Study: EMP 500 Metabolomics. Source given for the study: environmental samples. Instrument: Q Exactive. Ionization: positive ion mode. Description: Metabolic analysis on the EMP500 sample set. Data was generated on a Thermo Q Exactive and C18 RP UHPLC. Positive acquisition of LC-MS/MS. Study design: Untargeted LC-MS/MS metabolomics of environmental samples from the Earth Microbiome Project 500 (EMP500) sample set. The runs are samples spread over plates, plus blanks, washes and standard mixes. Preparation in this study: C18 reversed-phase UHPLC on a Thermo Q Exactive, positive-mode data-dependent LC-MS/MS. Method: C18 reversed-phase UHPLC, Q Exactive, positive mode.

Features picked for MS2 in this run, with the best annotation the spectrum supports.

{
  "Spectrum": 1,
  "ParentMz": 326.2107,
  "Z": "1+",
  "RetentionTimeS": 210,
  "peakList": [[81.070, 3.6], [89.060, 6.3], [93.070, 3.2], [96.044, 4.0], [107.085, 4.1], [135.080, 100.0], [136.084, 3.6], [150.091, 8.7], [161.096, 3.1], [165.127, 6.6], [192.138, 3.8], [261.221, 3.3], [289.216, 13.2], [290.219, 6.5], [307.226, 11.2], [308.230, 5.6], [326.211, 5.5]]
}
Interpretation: Ion formula C21H28NO2+; adduct and structure open. Estimated probability 0.99.
Fragment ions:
- 326.211 = C21H28NO2+ (precursor)
- 165.127 = C11H17O+
- 150.091 = C9H12NO+
- 135.080 = C9H11O+
- 107.085 = C8H11+

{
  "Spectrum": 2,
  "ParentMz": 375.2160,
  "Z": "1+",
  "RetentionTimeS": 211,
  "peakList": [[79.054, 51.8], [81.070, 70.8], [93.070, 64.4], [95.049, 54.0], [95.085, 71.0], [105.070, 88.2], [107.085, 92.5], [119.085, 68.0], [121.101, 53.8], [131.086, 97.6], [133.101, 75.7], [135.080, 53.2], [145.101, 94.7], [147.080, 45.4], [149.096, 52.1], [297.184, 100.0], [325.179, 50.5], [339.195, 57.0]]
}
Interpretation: Likely formula C22H30O5 ([M+H]+, ion C22H31O5+). Estimated probability 0.75.
Candidates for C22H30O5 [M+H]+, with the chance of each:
- COC(=O)CC1=CC2CC3C1(CCC(C)C3(C)CCC1=CC(=O)OC1)CO2 9%
- CC(=CCCC1=CCOC1=O)CC=CC1(C)CCC(C2(C)CCC(=O)O2)O1 7%
- COC1C=C(CCCC(C)C=CCC(C)=CCCC2=CC(=O)OC2)C(=O)O1 (in silico) 3%
- other 81%
Fragment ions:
- 339.195 = C22H27O3+ (2 H2O lost)
- 325.179 = C21H25O3+ (CH6O2 lost)
- 297.184 = C20H25O2+ (C2H6O3 lost)
- 149.096 = C10H13O+
- 147.080 = C10H11O+
- 145.101 = C11H13+
- 135.080 = C9H11O+
- 133.101 = C10H13+
- 131.086 = C10H11+
- 121.101 = C9H13+
- 119.085 = C9H11+
- 107.085 = C8H11+
- 105.070 = C8H9+
- 95.085 = C7H11+
- 95.049 = C6H7O+
- 93.070 = C7H9+
- 81.070 = C6H9+
- 79.054 = C6H7+

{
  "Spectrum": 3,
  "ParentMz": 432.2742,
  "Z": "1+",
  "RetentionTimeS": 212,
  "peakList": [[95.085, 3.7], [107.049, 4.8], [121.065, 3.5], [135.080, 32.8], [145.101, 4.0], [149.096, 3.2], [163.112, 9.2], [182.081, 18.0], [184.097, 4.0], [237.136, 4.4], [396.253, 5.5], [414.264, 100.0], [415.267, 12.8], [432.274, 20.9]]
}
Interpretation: Ion formula C25H38NO5+; adduct and structure open. Estimated probability 1.00.
Fragment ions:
- 432.274 = C25H38NO5+ (precursor)
- 414.264 = C25H36NO4+ (H2O lost)
- 396.253 = C25H34NO3+ (2 H2O lost)
- 184.097 = C9H14NO3+
- 182.081 = C9H12NO3+
- 163.112 = C11H15O+
- 135.080 = C9H11O+
- 107.049 = C7H7O+

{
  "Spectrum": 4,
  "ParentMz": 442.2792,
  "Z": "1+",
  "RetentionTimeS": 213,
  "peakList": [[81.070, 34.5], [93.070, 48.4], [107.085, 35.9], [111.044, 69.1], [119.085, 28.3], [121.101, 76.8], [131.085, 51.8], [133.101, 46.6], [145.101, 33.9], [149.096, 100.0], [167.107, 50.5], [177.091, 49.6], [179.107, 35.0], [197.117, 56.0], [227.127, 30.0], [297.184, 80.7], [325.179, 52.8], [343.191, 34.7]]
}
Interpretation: Likely formula C23H36O7 ([M+NH4]+, ion C23H40NO7+). Estimated probability 0.99.
Fragment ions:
- 343.191 = C21H27O4+ (C2H13NO3 lost)
- 325.179 = C21H25O3+
- 297.184 = C20H25O2+
- 227.127 = C12H19O4+
- 197.117 = C11H17O3+
- 179.107 = C11H15O2+
- 177.091 = C11H13O2+
- 167.107 = C10H15O2+
- 149.096 = C10H13O+
- 145.101 = C11H13+
- 133.101 = C10H13+
- 131.085 = C10H11+
- 121.101 = C9H13+
- 119.085 = C9H11+
- 111.044 = C6H7O2+
- 107.085 = C8H11+
- 93.070 = C7H9+
- 81.070 = C6H9+

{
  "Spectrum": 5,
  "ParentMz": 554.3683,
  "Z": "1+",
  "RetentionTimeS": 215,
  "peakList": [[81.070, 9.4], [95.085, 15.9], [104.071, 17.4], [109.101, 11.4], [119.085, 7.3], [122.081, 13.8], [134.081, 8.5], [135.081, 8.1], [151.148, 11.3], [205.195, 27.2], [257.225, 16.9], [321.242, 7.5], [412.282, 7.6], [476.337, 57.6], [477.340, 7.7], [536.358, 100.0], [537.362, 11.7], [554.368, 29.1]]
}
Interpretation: Ion formula C30H52NO8+; adduct and structure open. Estimated probability 0.93.
Fragment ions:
- 554.368 = C30H52NO8+ (precursor)
- 536.358 = C30H50NO7+ (H2O lost)
- 476.337 = C28H46NO5+ (C2H6O3 lost)
- 321.242 = C20H33O3+
- 257.225 = C19H29+
- 205.195 = C15H25+
- 151.148 = C11H19+
- 135.081 = C9H11O+
- 134.081 = C5H12NO3+
- 122.081 = C4H12NO3+
- 119.085 = C9H11+
- 109.101 = C8H13+
- 104.071 = C4H10NO2+
- 95.085 = C7H11+
- 81.070 = C6H9+

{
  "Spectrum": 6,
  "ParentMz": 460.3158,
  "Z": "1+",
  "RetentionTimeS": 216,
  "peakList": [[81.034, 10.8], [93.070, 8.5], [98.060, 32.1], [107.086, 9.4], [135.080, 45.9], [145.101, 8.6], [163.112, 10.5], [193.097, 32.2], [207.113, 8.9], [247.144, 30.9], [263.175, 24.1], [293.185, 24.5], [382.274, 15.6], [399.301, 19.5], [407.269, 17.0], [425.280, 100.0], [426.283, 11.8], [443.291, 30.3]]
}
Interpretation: Tentative composition C26H42N3O4+. Estimated probability 0.65.
Fragment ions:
- 443.291 = C26H39N2O4+ (NH3 lost)
- 425.280 = C26H37N2O3+ (H2O + NH3 lost)
- 407.269 = C26H35N2O2+ (2 H2O + NH3 lost)
- 399.301 = C25H39N2O2+ (CH3NO2 lost)
- 382.274 = C25H36NO2+ (CH6N2O2 lost)
- 293.185 = C16H25N2O3+
- 263.175 = C15H23N2O2+
- 247.144 = C14H19N2O2+
- 207.113 = C11H15N2O2+
- 193.097 = C10H13N2O2+
- 163.112 = C11H15O+
- 145.101 = C11H13+
- 135.080 = C9H11O+
- 107.086 = C8H11+
- 98.060 = C5H8NO+
- 93.070 = C7H9+
- 81.034 = C5H5O+

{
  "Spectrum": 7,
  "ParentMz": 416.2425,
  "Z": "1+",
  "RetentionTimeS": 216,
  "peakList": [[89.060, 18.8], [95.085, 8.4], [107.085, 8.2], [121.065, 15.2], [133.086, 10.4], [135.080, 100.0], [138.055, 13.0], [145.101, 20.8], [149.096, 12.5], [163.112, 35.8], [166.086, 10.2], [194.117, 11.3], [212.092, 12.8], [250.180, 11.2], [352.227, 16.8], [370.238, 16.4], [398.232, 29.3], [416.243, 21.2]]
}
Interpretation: Likely formula C24H33NO5 ([M+H]+, ion C24H34NO5+). Estimated probability 0.84.
Fragment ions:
- 416.243 = C24H34NO5+ (precursor)
- 398.232 = C24H32NO4+ (H2O lost)
- 370.238 = C23H32NO3+ (CH2O2 lost)
- 352.227 = C23H30NO2+ (CH2O2 + H2O lost)
- 250.180 = C15H24NO2+
- 212.092 = C10H14NO4+
- 194.117 = C11H16NO2+
- 166.086 = C9H12NO2+
- 163.112 = C11H15O+
- 149.096 = C10H13O+
- 145.101 = C11H13+
- 138.055 = C7H8NO2+
- 135.080 = C9H11O+
- 121.065 = C8H9O+
- 107.085 = C8H11+
- 95.085 = C7H11+

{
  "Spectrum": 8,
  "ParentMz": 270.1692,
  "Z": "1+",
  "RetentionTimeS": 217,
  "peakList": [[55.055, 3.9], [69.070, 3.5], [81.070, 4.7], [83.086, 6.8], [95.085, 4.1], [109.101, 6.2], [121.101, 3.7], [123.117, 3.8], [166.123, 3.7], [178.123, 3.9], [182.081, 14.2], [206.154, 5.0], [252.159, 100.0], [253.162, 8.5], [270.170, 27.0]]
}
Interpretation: Ion formula C14H24NO4+; adduct and structure open. Estimated probability 1.00.
Fragment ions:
- 270.170 = C14H24NO4+ (precursor)
- 252.159 = C14H22NO3+ (H2O lost)
- 206.154 = C13H20NO+ (CH2O2 + H2O lost)
- 182.081 = C9H12NO3+ (C5H12O lost)
- 109.101 = C8H13+
- 95.085 = C7H11+
- 83.086 = C6H11+
- 81.070 = C6H9+

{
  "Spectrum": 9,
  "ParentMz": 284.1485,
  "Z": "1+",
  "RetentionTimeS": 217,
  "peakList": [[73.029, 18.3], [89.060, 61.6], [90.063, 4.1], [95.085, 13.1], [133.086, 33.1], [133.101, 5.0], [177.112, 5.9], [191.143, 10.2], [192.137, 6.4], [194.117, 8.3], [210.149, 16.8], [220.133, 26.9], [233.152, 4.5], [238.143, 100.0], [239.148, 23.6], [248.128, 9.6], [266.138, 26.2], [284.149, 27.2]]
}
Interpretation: Tentative composition C14H22NO5+. Estimated probability 0.79.
Fragment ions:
- 284.149 = C14H22NO5+ (precursor)
- 266.138 = C14H20NO4+ (H2O lost)
- 248.128 = C14H18NO3+ (2 H2O lost)
- 238.143 = C13H20NO3+ (CH2O2 lost)
- 220.133 = C13H18NO2+ (CH2O2 + H2O lost)
- 210.149 = C12H20NO2+ (C2H2O3 lost)
- 194.117 = C11H16NO2+ (C3H6O3 lost)
- 191.143 = C13H19O+ (CH3NO4 lost)
- 177.112 = C8H17O4+
- 133.101 = C10H13+
- 133.086 = C6H13O3+
- 95.085 = C7H11+
- 89.060 = C4H9O2+
- 73.029 = C3H5O2+

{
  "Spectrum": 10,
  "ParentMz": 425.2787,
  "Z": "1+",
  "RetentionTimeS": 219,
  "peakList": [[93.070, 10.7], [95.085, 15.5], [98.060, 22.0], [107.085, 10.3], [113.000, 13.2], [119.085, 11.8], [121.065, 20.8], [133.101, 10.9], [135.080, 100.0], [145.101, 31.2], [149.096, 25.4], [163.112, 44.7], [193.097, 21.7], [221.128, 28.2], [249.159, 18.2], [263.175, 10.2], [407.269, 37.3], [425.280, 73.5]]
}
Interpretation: Ion formula C26H37N2O3+; adduct and structure open. Estimated probability 0.98. May be an in-source fragment of 6.
Fragment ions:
- 425.280 = C26H37N2O3+ (precursor)
- 407.269 = C26H35N2O2+ (H2O lost)
- 263.175 = C15H23N2O2+
- 249.159 = C14H21N2O2+
- 221.128 = C12H17N2O2+
- 193.097 = C10H13N2O2+
- 163.112 = C11H15O+
- 149.096 = C10H13O+
- 145.101 = C11H13+
- 135.080 = C9H11O+
- 133.101 = C10H13+
- 121.065 = C8H9O+
- 119.085 = C9H11+
- 107.085 = C8H11+
- 98.060 = C5H8NO+
- 95.085 = C7H11+
- 93.070 = C7H9+

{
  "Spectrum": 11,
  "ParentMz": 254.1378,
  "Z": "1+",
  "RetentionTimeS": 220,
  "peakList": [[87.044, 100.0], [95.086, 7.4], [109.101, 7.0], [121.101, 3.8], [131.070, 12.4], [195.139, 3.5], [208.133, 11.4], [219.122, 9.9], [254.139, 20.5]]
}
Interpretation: Likely formula C13H19NO4 ([M+H]+, ion C13H20NO4+). Estimated probability 0.82.
Fragment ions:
- 254.139 = C13H20NO4+ (precursor)
- 208.133 = C12H18NO2+ (CH2O2 lost)
- 131.070 = C6H11O3+
- 109.101 = C8H13+
- 95.086 = C7H11+
- 87.044 = C4H7O2+

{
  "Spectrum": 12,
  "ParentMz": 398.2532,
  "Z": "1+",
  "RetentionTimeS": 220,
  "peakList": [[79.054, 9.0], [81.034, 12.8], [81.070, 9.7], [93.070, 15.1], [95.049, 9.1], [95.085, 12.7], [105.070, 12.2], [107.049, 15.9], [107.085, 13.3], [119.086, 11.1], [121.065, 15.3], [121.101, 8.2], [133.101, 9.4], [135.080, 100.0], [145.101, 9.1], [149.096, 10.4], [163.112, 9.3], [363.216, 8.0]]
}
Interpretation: Likely formula C21H32O6 ([M+NH4]+, ion C21H36NO6+). Estimated probability 0.98.
Fragment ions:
- 363.216 = C21H31O5+ (H2O + NH3 lost)
- 163.112 = C11H15O+
- 149.096 = C10H13O+
- 145.101 = C11H13+
- 135.080 = C9H11O+
- 133.101 = C10H13+
- 121.101 = C9H13+
- 121.065 = C8H9O+
- 119.086 = C9H11+
- 107.085 = C8H11+
- 107.049 = C7H7O+
- 105.070 = C8H9+
- 95.085 = C7H11+
- 95.049 = C6H7O+
- 93.070 = C7H9+
- 81.070 = C6H9+
- 81.034 = C5H5O+
- 79.054 = C6H7+

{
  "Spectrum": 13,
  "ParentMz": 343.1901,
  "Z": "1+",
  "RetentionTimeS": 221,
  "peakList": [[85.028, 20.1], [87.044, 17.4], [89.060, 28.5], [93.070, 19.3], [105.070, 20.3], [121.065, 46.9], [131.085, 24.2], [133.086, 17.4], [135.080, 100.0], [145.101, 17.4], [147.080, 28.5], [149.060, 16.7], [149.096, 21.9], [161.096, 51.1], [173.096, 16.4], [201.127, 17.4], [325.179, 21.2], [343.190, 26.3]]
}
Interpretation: Ion formula C21H27O4+; adduct and structure open. Estimated probability 1.00.
Fragment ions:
- 343.190 = C21H27O4+ (precursor)
- 325.179 = C21H25O3+ (H2O lost)
- 201.127 = C14H17O+
- 173.096 = C12H13O+
- 161.096 = C11H13O+
- 149.096 = C10H13O+
- 149.060 = C9H9O2+
- 147.080 = C10H11O+
- 145.101 = C11H13+
- 135.080 = C9H11O+
- 131.085 = C10H11+
- 121.065 = C8H9O+
- 105.070 = C8H9+
- 93.070 = C7H9+
- 87.044 = C4H7O2+
- 85.028 = C4H5O2+

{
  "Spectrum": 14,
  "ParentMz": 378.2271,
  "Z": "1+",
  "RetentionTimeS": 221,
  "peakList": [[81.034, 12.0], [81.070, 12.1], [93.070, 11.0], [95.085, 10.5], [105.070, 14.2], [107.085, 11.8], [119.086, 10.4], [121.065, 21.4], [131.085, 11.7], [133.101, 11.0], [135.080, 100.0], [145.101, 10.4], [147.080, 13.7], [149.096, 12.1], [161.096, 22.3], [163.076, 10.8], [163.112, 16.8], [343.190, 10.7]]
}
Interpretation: Likely formula C21H28O5 ([M+NH4]+, ion C21H32NO5+). Estimated probability 0.99.
Fragment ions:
- 343.190 = C21H27O4+ (H2O + NH3 lost)
- 163.112 = C11H15O+
- 163.076 = C10H11O2+
- 161.096 = C11H13O+
- 149.096 = C10H13O+
- 147.080 = C10H11O+
- 145.101 = C11H13+
- 135.080 = C9H11O+
- 133.101 = C10H13+
- 131.085 = C10H11+
- 121.065 = C8H9O+
- 119.086 = C9H11+
- 107.085 = C8H11+
- 105.070 = C8H9+
- 95.085 = C7H11+
- 93.070 = C7H9+
- 81.070 = C6H9+
- 81.034 = C5H5O+

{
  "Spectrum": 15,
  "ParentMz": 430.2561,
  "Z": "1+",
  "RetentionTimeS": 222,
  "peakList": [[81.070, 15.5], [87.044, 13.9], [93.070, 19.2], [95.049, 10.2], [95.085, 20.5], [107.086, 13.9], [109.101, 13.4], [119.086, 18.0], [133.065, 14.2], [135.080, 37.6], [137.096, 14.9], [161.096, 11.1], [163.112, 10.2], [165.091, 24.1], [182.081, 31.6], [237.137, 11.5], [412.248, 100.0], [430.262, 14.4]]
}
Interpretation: Likely formula C25H35NO5 ([M+H]+, ion C25H36NO5+). Estimated probability 0.97.
Fragment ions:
- 430.262 = C25H36NO5+ (precursor)
- 412.248 = C25H34NO4+ (H2O lost)
- 182.081 = C9H12NO3+
- 165.091 = C10H13O2+
- 163.112 = C11H15O+
- 161.096 = C11H13O+
- 137.096 = C9H13O+
- 135.080 = C9H11O+
- 133.065 = C9H9O+
- 119.086 = C9H11+
- 109.101 = C8H13+
- 107.086 = C8H11+
- 95.085 = C7H11+
- 95.049 = C6H7O+
- 93.070 = C7H9+
- 87.044 = C4H7O2+
- 81.070 = C6H9+

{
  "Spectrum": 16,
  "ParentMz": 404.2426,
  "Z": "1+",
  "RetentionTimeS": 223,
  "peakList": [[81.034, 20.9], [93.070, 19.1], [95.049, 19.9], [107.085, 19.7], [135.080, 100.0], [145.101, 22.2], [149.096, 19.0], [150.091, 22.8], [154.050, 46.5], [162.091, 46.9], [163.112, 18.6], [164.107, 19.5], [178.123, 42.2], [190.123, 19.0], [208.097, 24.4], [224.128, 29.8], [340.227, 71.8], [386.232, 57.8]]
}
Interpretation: Likely formula C23H33NO5 ([M+H]+, ion C23H34NO5+). Estimated probability 0.95.
Fragment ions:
- 386.232 = C23H32NO4+ (H2O lost)
- 340.227 = C22H30NO2+ (CH2O2 + H2O lost)
- 224.128 = C12H18NO3+
- 208.097 = C11H14NO3+
- 190.123 = C12H16NO+
- 178.123 = C11H16NO+
- 164.107 = C10H14NO+
- 163.112 = C11H15O+
- 162.091 = C10H12NO+
- 154.050 = C7H8NO3+
- 150.091 = C9H12NO+
- 149.096 = C10H13O+
- 145.101 = C11H13+
- 135.080 = C9H11O+
- 107.085 = C8H11+
- 95.049 = C6H7O+
- 93.070 = C7H9+
- 81.034 = C5H5O+

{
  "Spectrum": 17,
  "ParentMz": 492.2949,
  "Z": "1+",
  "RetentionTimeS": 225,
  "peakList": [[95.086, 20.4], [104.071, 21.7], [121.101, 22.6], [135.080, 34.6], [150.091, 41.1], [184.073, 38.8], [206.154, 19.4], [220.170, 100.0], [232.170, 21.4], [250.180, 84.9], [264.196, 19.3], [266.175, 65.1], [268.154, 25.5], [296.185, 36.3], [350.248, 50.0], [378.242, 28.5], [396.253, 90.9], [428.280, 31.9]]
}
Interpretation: Formula only (level 4): C27H41NO7, [M+H]+.
Fragment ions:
- 428.280 = C26H38NO4+ (CH2O2 + H2O lost)
- 396.253 = C25H34NO3+ (C2H8O4 lost)
- 378.242 = C25H32NO2+
- 350.248 = C24H32NO+
- 296.185 = C16H26NO4+
- 268.154 = C14H22NO4+
- 266.175 = C15H24NO3+
- 264.196 = C16H26NO2+
- 250.180 = C15H24NO2+
- 232.170 = C15H22NO+
- 220.170 = C14H22NO+
- 206.154 = C13H20NO+
- 184.073 = C9H12O4+•
- 150.091 = C9H12NO+
- 135.080 = C9H11O+
- 121.101 = C9H13+
- 104.071 = C4H10NO2+
- 95.086 = C7H11+

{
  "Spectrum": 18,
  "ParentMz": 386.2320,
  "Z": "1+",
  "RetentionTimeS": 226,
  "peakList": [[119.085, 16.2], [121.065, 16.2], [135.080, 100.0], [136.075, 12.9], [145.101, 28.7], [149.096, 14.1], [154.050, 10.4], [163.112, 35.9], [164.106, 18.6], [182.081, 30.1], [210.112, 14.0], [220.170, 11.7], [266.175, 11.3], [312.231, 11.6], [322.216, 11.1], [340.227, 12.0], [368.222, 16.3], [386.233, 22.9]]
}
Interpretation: Ion formula C23H32NO4+; adduct and structure open. Class: Prenol lipids. Estimated probability 0.99. Possibly an in-source product of 16.
Fragment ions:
- 386.233 = C23H32NO4+ (precursor)
- 368.222 = C23H30NO3+ (H2O lost)
- 340.227 = C22H30NO2+ (CH2O2 lost)
- 322.216 = C22H28NO+ (CH2O2 + H2O lost)
- 312.231 = C21H30NO+ (C2H2O3 lost)
- 266.175 = C15H24NO3+
- 220.170 = C14H22NO+
- 210.112 = C11H16NO3+
- 182.081 = C9H12NO3+
- 164.106 = C10H14NO+
- 163.112 = C11H15O+
- 154.050 = C7H8NO3+
- 149.096 = C10H13O+
- 145.101 = C11H13+
- 136.075 = C8H10NO+
- 135.080 = C9H11O+
- 121.065 = C8H9O+
- 119.085 = C9H11+

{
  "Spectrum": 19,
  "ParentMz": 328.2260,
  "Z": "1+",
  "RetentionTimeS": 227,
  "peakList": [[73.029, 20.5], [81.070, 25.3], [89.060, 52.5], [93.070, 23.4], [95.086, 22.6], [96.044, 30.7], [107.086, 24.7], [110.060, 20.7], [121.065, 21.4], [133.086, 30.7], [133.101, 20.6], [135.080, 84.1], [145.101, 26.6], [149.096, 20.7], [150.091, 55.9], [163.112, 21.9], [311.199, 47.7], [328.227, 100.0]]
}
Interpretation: Ion formula C21H30NO2+; adduct and structure open. Estimated probability 0.99.
Fragment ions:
- 328.227 = C21H30NO2+ (precursor)
- 311.199 = C21H27O2+ (NH3 lost)
- 163.112 = C11H15O+
- 150.091 = C9H12NO+
- 149.096 = C10H13O+
- 145.101 = C11H13+
- 135.080 = C9H11O+
- 133.101 = C10H13+
- 121.065 = C8H9O+
- 110.060 = C6H8NO+
- 107.086 = C8H11+
- 96.044 = C5H6NO+
- 95.086 = C7H11+
- 93.070 = C7H9+
- 81.070 = C6H9+
- 73.029 = C3H5O2+

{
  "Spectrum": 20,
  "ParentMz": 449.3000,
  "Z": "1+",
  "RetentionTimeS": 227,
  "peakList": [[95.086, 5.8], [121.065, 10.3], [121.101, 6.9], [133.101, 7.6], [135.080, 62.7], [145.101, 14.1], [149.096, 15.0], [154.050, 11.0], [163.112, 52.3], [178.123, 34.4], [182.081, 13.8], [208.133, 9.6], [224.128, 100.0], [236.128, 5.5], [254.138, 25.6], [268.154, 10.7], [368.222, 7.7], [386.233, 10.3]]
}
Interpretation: Likely formula C25H37NO5 ([M+NH4]+, ion C25H41N2O5+). Estimated probability 0.90.
Fragment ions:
- 386.233 = C23H32NO4+ (C2H9NO lost)
- 368.222 = C23H30NO3+ (C2H11NO2 lost)
- 268.154 = C14H22NO4+
- 254.138 = C13H20NO4+
- 236.128 = C13H18NO3+
- 224.128 = C12H18NO3+
- 208.133 = C12H18NO2+
- 182.081 = C9H12NO3+
- 178.123 = C11H16NO+
- 163.112 = C11H15O+
- 154.050 = C7H8NO3+
- 149.096 = C10H13O+
- 145.101 = C11H13+
- 135.080 = C9H11O+
- 133.101 = C10H13+
- 121.101 = C9H13+
- 121.065 = C8H9O+
- 95.086 = C7H11+
